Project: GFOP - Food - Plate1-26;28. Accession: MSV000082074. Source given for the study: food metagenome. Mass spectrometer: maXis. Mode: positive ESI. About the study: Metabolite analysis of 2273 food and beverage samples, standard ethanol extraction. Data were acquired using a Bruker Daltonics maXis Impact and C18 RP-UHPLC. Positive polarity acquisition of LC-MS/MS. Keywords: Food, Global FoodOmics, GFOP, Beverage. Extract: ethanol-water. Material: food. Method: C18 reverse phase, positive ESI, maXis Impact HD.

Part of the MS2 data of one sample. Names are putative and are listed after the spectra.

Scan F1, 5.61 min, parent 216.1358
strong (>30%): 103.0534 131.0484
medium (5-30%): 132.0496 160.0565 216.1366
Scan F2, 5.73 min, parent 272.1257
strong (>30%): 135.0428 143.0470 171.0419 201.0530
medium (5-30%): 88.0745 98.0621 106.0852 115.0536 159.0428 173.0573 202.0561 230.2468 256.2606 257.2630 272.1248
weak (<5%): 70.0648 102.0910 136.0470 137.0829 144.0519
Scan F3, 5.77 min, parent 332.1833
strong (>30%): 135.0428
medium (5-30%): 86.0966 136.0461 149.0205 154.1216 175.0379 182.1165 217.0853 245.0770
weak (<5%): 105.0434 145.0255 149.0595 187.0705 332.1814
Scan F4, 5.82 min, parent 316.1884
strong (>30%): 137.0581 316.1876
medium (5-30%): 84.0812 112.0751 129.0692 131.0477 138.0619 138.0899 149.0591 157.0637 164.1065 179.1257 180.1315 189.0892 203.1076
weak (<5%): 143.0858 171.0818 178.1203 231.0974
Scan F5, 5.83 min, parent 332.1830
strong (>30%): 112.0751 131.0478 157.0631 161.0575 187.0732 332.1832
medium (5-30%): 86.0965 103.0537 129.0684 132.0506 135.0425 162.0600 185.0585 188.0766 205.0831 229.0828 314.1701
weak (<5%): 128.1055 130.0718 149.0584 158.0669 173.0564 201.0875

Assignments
F1 (216.1358): Composition C14H18NO+; not identified further. Confidence 1.00.
F2 (272.1257): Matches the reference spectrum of Piperyline. Formula C16H17NO3, ion [M+H]+, structure C1CCN(C(=O)C=CC=Cc2ccc3c(c2)OCO3)C1.
F3 (332.1833): Composition C19H26NO4+; not identified further.
F4 (316.1884): Ion C19H26NO3+, likely [M+H]+ of C19H25NO3; structure open.
Ranked candidates for C19H25NO3 [M+H]+: COc1cc(CCC=CC=CC(=O)N2CCCCC2)ccc1O (in silico) (0.18) | something else (0.82)
F5 (332.1830): Composition C19H26NO4+; not identified further. Confidence 0.99.
